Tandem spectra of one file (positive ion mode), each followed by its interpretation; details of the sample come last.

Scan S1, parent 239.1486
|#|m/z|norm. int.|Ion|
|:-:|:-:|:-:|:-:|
|1|89.0602|1.000|C4H9O2+|
|2|90.0633|0.047||
|3|95.0495|0.049|C6H7O+|
|4|99.0445|0.042|C5H7O2+|
|5|133.0860|0.457||
|6|163.0749|0.052||
|7|177.1122|0.049|C8H17O4+ (loss of C2H6O2)|
|8|195.1226|0.119|C8H19O5+ (loss of C2H4O)|
|9|223.0952|0.049||
|10|239.1486|0.095|precursor|
Identity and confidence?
The ion is C10H23O6+. May be an in-source fragment. Elutes at 54 s.

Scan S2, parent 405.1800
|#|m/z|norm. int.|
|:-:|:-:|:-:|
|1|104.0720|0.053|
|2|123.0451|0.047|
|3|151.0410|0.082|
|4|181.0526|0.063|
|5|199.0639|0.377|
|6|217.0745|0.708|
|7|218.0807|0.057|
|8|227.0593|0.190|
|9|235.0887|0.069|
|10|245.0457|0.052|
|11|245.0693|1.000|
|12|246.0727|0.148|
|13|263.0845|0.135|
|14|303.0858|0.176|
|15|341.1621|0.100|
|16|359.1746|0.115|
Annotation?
Unknown. Elutes at 54 s.

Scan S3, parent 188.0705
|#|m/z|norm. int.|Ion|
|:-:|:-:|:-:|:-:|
|1|81.0712|0.146||
|2|95.0860|0.066||
|3|99.0808|0.132||
|4|107.0857|0.044||
|5|109.0426|0.043||
|6|109.0651|0.116||
|7|111.0444|0.048|C6H7O2+ (loss of C5H3N)|
|8|118.0465|0.159||
|9|118.0652|0.185|C8H8N+ (loss of C3H2O2)|
|10|123.0806|0.119||
|11|125.0613|0.043||
|12|125.0962|0.085||
|13|127.0754|0.120||
|14|141.0908|0.211||
|15|142.0942|0.044||
|16|144.0807|0.178|C10H10N+ (loss of CO2)|
|17|146.0600|1.000|C9H8NO+ (loss of C2H2O)|
|18|147.0637|0.104||
|19|169.0881|0.062||
|20|170.0629|0.055||
|21|171.0675|0.087||
|22|188.0706|0.269|precursor|
What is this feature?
The ion is C11H10NO2+. Elutes at 58 s.

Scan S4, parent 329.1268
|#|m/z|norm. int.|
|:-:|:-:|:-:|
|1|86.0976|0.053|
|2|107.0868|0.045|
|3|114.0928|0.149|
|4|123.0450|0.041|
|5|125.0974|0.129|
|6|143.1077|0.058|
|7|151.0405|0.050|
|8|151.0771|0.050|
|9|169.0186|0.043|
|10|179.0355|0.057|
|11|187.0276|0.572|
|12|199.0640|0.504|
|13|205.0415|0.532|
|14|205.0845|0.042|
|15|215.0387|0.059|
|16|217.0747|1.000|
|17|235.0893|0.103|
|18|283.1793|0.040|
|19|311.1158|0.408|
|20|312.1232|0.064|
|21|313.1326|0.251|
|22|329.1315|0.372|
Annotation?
No confident match or formula. Elutes at 61 s.

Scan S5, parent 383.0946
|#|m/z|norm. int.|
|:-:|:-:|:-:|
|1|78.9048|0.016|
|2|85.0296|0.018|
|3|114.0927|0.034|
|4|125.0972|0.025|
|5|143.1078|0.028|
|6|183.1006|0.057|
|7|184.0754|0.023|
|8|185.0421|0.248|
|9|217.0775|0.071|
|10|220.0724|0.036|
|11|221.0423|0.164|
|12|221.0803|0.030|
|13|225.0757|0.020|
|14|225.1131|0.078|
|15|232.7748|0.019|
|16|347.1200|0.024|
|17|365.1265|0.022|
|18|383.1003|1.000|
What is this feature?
Not annotated. Elutes at 61 s.

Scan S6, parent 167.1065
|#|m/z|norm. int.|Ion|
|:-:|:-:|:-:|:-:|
|1|79.0548|0.258|C6H7+ (loss of C4H8O2)|
|2|81.0704|0.346|C6H9+ (loss of C4H6O2)|
|3|84.9602|0.624||
|4|85.0653|0.347|C5H9O+ (loss of C5H6O)|
|5|93.0703|0.302|C7H9+ (loss of C3H6O2)|
|6|95.0496|0.198|C6H7O+ (loss of C4H8O)|
|7|95.0859|0.340|C7H11+ (loss of C3H4O2)|
|8|97.0652|0.297|C6H9O+ (loss of C4H6O)|
|9|107.0858|0.543|C8H11+ (loss of C2H4O2)|
|10|109.0651|1.000|C7H9O+ (loss of C3H6O)|
|11|111.0443|0.248|C6H7O2+ (loss of C4H8)|
|12|118.0464|0.266||
|13|121.0650|0.275|C8H9O+ (loss of C2H6O)|
|14|121.1013|0.216||
|15|123.0806|0.501||
|16|125.0598|0.683|C7H9O2+ (loss of C3H6)|
|17|125.0961|0.250||
|18|141.0545|0.337||
|19|149.0596|0.480||
|20|149.0960|0.232||
|21|151.0752|0.223|C9H11O2+ (loss of CH4)|
|22|167.1064|0.381|precursor|
Identity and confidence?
Ion C10H15O2+, likely [M+H]+ of C10H14O2; structure open. Elutes at 61 s.

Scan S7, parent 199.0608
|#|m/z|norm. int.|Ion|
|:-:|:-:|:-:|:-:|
|1|93.0703|0.075||
|2|95.0496|0.351|C6H7O+|
|3|99.0445|0.049||
|4|99.0807|0.041||
|5|107.0858|0.043||
|6|109.0651|0.058||
|7|111.0820|0.044||
|8|118.0466|0.048||
|9|121.0649|0.073|C8H9O+ (loss of CH2O4)|
|10|123.0442|0.191|C7H7O2+ (loss of C2H4O3)|
|11|135.0822|0.068||
|12|139.0753|0.064||
|13|140.0467|1.000|C7H8O3+•|
|14|141.0523|0.085||
|15|153.0930|0.070||
|16|155.0701|0.262|C8H11O3+ (loss of CO2)|
|17|171.0855|0.072||
|18|181.0500|0.075|C9H9O4+ (loss of H2O)|
|19|181.0858|0.255||
|20|199.0627|0.070||
Best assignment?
C9H10O5, [M+H]+: Syringic acid or an isomer (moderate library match). COc1cc(C(=O)O)cc(OC)c1O. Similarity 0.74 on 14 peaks. May be an in-source fragment of S4. Elutes at 63 s.

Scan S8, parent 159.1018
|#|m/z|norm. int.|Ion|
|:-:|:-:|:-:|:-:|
|1|81.0705|0.246|C6H9+ (loss of C2H6O3)|
|2|88.9689|0.054||
|3|90.9481|0.111||
|4|95.0860|0.145|C7H11+ (loss of CH2O2 + H2O)|
|5|97.0652|1.000|C6H9O+ (loss of C2H6O2)|
|6|98.0685|0.083||
|7|99.0808|0.322|C6H11O+ (loss of C2H4O2)|
|8|107.9507|0.051||
|9|113.0964|0.049|C7H13O+ (loss of CH2O2)|
|10|113.9639|0.400||
|11|114.0916|0.234||
|12|114.9717|0.050||
|13|123.0806|0.112||
|14|125.0026|0.046||
|15|125.9612|0.064||
|16|128.9508|0.287||
|17|131.9742|0.158||
|18|135.9454|0.154||
|19|137.9868|0.088||
|20|141.0909|0.477|C8H13O2+ (loss of H2O)|
|21|146.9613|0.212||
|22|153.9558|0.116||
Annotation?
Ion C8H15O3+, likely [M+H]+ of C8H14O3; structure open. Elutes at 68 s.

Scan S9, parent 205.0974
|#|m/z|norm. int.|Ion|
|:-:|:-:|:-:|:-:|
|1|118.0653|0.080|C8H8N+ (loss of C3H5NO2)|
|2|132.0807|0.044|C9H10N+ (loss of C2H3NO2)|
|3|144.0807|0.116|C10H10N+ (loss of CH3NO2)|
|4|146.0600|0.725|C9H8NO+ (loss of C2H5NO)|
|5|147.0416|0.089||
|6|147.0634|0.070||
|7|159.0916|0.073|C10H11N2+ (loss of CH2O2)|
|8|170.0596|0.045|C11H8NO+ (loss of H2O + NH3)|
|9|188.0705|1.000|C11H10NO2+ (loss of NH3)|
|10|189.0741|0.141||
Best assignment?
[M+H]+ of Tryptophan (C11H12N2O2); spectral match. NC(Cc1c[nH]c2ccccc12)C(=O)O Could also be O=C(O)CNCc1c[nH]c2ccccc12. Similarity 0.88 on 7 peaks. Elutes at 69 s.

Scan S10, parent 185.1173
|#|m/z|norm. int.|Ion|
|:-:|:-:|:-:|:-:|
|1|79.0549|0.288|C6H7+|
|2|81.0705|0.433|C6H9+|
|3|85.0653|0.861|C5H9O+|
|4|93.0704|0.286|C7H9+ (loss of C3H8O3)|
|5|95.0860|0.459|C7H11+ (loss of C3H6O3)|
|6|97.0653|0.380|C6H9O+ (loss of C4H8O2)|
|7|107.0859|0.826|C8H11+ (loss of C2H6O3)|
|8|109.0651|1.000|C7H9O+ (loss of C3H8O2)|
|9|111.0820|0.325||
|10|121.1014|0.269||
|11|123.0807|0.475||
|12|125.0598|0.601|C7H9O2+ (loss of C3H8O)|
|13|125.0962|0.792||
|14|131.0856|0.245|C10H11+ (loss of 3 H2O)|
|15|141.0910|0.297|C8H13O2+ (loss of C2H4O)|
|16|149.0980|0.372||
|17|151.0754|0.280|C9H11O2+ (loss of CH6O)|
|18|153.0547|0.524||
|19|163.9403|0.366||
|20|167.1067|0.778|C10H15O2+ (loss of H2O)|
|21|169.0883|0.249||
|22|181.9535|0.277||
What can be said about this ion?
The ion is C10H17O3+. Elutes at 74 s.

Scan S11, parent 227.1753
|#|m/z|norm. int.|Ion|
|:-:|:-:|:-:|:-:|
|1|83.0861|0.040|C6H11+|
|2|100.1124|1.000|C6H14N+|
|3|101.1157|0.076||
|4|209.1647|0.296|C12H21N2O+ (loss of H2O)|
|5|210.1680|0.045||
|6|227.1752|0.482|precursor|
Identity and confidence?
The ion is C12H23N2O2+. Elutes at 84 s.

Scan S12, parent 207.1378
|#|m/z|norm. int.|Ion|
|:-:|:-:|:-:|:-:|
|1|81.0705|0.152|C6H9+|
|2|93.0704|0.183|C7H9+|
|3|95.0506|0.224||
|4|99.0445|0.245|C5H7O2+|
|5|103.0757|0.152|C5H11O2+|
|6|105.0703|0.192|C8H9+|
|7|107.0860|0.266|C8H11+|
|8|109.0652|0.424|C7H9O+ (loss of C6H10O)|
|9|119.0857|0.152|C9H11+ (loss of C4H8O2)|
|10|121.0650|0.256|C8H9O+ (loss of C5H10O)|
|11|121.1028|0.171||
|12|123.0807|0.312||
|13|131.0856|0.190|C10H11+ (loss of C3H8O2)|
|14|135.0804|0.159||
|15|147.0805|0.186|C10H11O+ (loss of C3H8O)|
|16|149.0596|0.345|C9H9O2+ (loss of C4H10)|
|17|149.0961|1.000||
|18|151.0773|0.373||
|19|163.0754|0.180|C10H11O2+ (loss of C3H8)|
|20|177.0546|0.158||
|21|191.1093|0.156||
|22|207.1380|0.588|precursor|
What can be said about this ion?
Ion C13H19O2+, likely [M+H]+ of C13H18O2; structure open. Elutes at 88 s.

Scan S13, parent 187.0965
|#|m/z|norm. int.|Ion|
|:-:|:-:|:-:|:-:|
|1|79.0549|0.116|C6H7+|
|2|81.0705|0.246|C6H9+|
|3|83.0499|0.065|C5H7O+|
|4|88.0221|0.090||
|5|95.0496|0.068|C6H7O+ (loss of C3H8O3)|
|6|95.0860|0.351|C7H11+ (loss of C2H4O4)|
|7|99.0807|0.084|C6H11O+ (loss of C3H4O3)|
|8|105.0703|0.113|C8H9+ (loss of CH6O4)|
|9|107.0859|0.061|C8H11+ (loss of CH4O4)|
|10|109.0652|0.101|C7H9O+ (loss of C2H6O3)|
|11|115.0392|0.131|C5H7O3+ (loss of C4H8O)|
|12|123.0806|1.000||
|13|124.0839|0.107||
|14|125.0964|0.085||
|15|127.0755|0.080|C7H11O2+ (loss of C2H4O2)|
|16|129.0927|0.134||
|17|141.0911|0.189|C8H13O2+ (loss of CH2O2)|
|18|151.0754|0.374|C9H11O2+ (loss of 2 H2O)|
|19|155.0340|0.082||
|20|163.9402|0.077||
|21|169.0859|0.179|C9H13O3+ (loss of H2O)|
|22|187.0990|0.092||
What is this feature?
The ion is C9H15O4+. Elutes at 89 s.

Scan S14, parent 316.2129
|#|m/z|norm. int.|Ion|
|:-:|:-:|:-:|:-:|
|1|81.0713|0.052||
|2|84.0822|0.051||
|3|87.0446|0.534|C4H7O2+|
|4|95.0507|0.036||
|5|99.0455|0.057||
|6|102.0917|0.694|C5H12NO+|
|7|115.0405|0.043||
|8|116.0721|0.037||
|9|123.1170|0.182|C9H15+|
|10|131.0718|0.036||
|11|139.0390|0.117|C7H7O3+|
|12|149.0597|0.102|C9H9O2+|
|13|150.0631|0.073||
|14|159.0671|0.122|C10H9NO+•|
|15|159.0782|0.036||
|16|175.0966|0.124|C8H15O4+|
|17|176.0943|0.136||
|18|200.1062|0.035|C13H14NO+|
|19|216.1230|0.587|C10H18NO4+|
|20|217.1295|0.054||
|21|263.1527|0.036||
|22|316.2115|1.000|precursor|
What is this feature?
Ion C16H30NO5+, likely [M+H]+ of C16H29NO5; structure open. Elutes at 90 s.
Possible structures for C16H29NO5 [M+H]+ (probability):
  0.49 COC(=O)CCC(=O)OCCN1C(C)(C)CC(O)CC1(C)C
  0.06 C=C(CC(=O)OC)OOCCN1C(C)(C)CC(O)CC1(C)C
  0.03 COC(=O)CCC(=O)OCCN1C(C)(C)CCC(O)C1(C)C
  0.42 something else

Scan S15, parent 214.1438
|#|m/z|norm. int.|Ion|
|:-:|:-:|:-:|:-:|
|1|81.0704|0.261|C6H9+|
|2|93.0705|0.229|C7H9+|
|3|95.0506|0.412||
|4|95.0859|0.259|C7H11+|
|5|99.0445|0.526|C5H7O2+|
|6|107.0858|0.238|C8H11+|
|7|109.0651|1.000|C7H9O+|
|8|113.0612|0.220||
|9|123.0806|0.230||
|10|135.0804|0.214||
|11|137.0598|0.196|C8H9O2+ (loss of C3H11NO)|
|12|139.0753|0.185|C8H11O2+ (loss of C3H9NO)|
|13|141.0909|0.501|C8H13O2+ (loss of C3H7NO)|
|14|151.0759|0.263|C9H11O2+ (loss of C2H9NO)|
|15|153.0910|0.282|C9H13O2+ (loss of C2H7NO)|
|16|154.1225|0.470|C9H16NO+ (loss of C2H4O2)|
|17|155.0702|0.168|C8H11O3+ (loss of C3H9N)|
|18|169.0860|0.234|C9H13O3+ (loss of C2H7N)|
|19|170.1539|0.859|C10H20NO+ (loss of CO2)|
|20|181.0885|0.527||
|21|196.1332|0.651|C11H18NO2+ (loss of H2O)|
|22|214.1435|0.392|precursor|
Identity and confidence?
The ion is C11H20NO3+. Elutes at 90 s.

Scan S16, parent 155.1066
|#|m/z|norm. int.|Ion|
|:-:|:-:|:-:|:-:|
|1|79.0549|0.083|C6H7+ (loss of C3H8O2)|
|2|81.0705|0.120|C6H9+ (loss of C3H6O2)|
|3|85.0653|0.150|C5H9O+ (loss of C4H6O)|
|4|90.9482|0.060||
|5|91.0546|0.045|C7H7+ (loss of C2H8O2)|
|6|93.0703|0.191|C7H9+ (loss of C2H6O2)|
|7|95.0496|0.379|C6H7O+ (loss of C3H8O)|
|8|95.0860|0.454|C7H11+ (loss of C2H4O2)|
|9|97.0652|1.000|C6H9O+ (loss of C3H6O)|
|10|98.0684|0.052||
|11|99.0444|0.533|C5H7O2+ (loss of C4H8)|
|12|109.0651|0.233|C7H9O+ (loss of C2H6O)|
|13|109.1014|0.222|C8H13+ (loss of CH2O2)|
|14|111.0443|0.071|C6H7O2+ (loss of C3H8)|
|15|111.0807|0.202|C7H11O+ (loss of C2H4O)|
|16|113.9639|0.227||
|17|128.1069|0.048||
|18|131.9742|0.099||
|19|137.0597|0.068||
|20|137.0960|0.228|C9H13O+ (loss of H2O)|
|21|139.0752|0.108|C8H11O2+ (loss of CH4)|
|22|155.1065|0.884|precursor|
Which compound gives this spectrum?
The ion is C9H15O2+. Elutes at 91 s.

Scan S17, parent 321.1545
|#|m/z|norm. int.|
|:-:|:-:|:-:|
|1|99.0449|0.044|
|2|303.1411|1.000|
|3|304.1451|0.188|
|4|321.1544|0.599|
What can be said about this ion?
Unknown. Elutes at 91 s.

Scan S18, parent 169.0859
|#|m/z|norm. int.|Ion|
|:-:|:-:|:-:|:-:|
|1|79.0548|0.139|C6H7+ (loss of C3H6O3)|
|2|81.0340|0.074|C5H5O+ (loss of C4H8O2)|
|3|81.0704|0.265|C6H9+ (loss of C3H4O3)|
|4|95.0496|0.111|C6H7O+ (loss of C3H6O2)|
|5|95.0860|0.463|C7H11+ (loss of C2H2O3)|
|6|97.0652|0.110|C6H9O+ (loss of C3H4O2)|
|7|105.0702|0.144|C8H9+ (loss of CH2O2 + H2O)|
|8|107.0858|0.098|C8H11+ (loss of CH2O3)|
|9|109.0287|0.349|C6H5O2+ (loss of C3H8O)|
|10|109.0651|0.543|C7H9O+ (loss of C2H4O2)|
|11|111.0443|0.316|C6H7O2+ (loss of C3H6O)|
|12|123.0806|0.926||
|13|124.0757|0.064||
|14|124.0840|0.100||
|15|125.0598|0.154|C7H9O2+ (loss of C2H4O)|
|16|126.0312|0.176|C6H6O3+•|
|17|141.0546|1.000|C7H9O3+ (loss of C2H4)|
|18|141.0908|0.063|C8H13O2+ (loss of CO)|
|19|142.0580|0.085||
|20|151.0753|0.315|C9H11O2+ (loss of H2O)|
|21|155.0337|0.067||
|22|169.0858|0.249|precursor|
Annotation?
The ion is C9H13O3+. May be an in-source fragment of S15. Elutes at 94 s.

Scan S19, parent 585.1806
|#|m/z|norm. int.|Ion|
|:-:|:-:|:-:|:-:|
|1|123.0442|0.483|C7H7O2+|
|2|139.0389|1.000|C7H7O3+|
|3|140.0421|0.091||
|4|147.0440|0.117|C9H7O2+|
|5|151.0393|0.046|C8H7O3+|
|6|163.0387|0.047|C9H7O3+|
|7|165.0545|0.231|C9H9O3+|
|8|207.0682|0.053||
|9|291.0859|0.530|C15H15O6+|
|10|292.0889|0.102||
Which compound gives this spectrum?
The ion is C26H33O15+. Elutes at 96 s.

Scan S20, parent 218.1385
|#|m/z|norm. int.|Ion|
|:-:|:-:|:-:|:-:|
|1|99.0445|0.302|C5H7O2+|
|2|123.0806|0.080||
|3|125.0600|0.049|C7H9O2+ (loss of C3H11NO2)|
|4|127.0755|0.072|C7H11O2+ (loss of C3H9NO2)|
|5|137.0961|0.069|C9H13O+ (loss of CH7NO3)|
|6|141.0909|0.047|C8H13O2+ (loss of C2H7NO2)|
|7|155.1066|0.140|C9H15O2+ (loss of CH5NO2)|
|8|165.0910|0.251|C10H13O2+ (loss of 2 H2O + NH3)|
|9|183.1016|1.000|C10H15O3+ (loss of H2O + NH3)|
|10|184.1049|0.143||
Annotation?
Ion C10H20NO4+, likely [M+NH4]+ of C10H16O4; structure open. Elutes at 97 s.
Possible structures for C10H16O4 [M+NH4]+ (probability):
  0.18 6,9-dioxo-decanoic acid, CC(=O)CCC(=O)CCCCC(=O)O
  0.82 something else

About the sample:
Listed for the study as a whole: Homo sapiens, environmental samples
Acquired on: Orbitrap (Q-Exactive)
Study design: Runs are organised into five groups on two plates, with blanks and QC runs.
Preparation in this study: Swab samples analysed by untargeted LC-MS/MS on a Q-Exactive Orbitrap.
Material: swab
MassIVE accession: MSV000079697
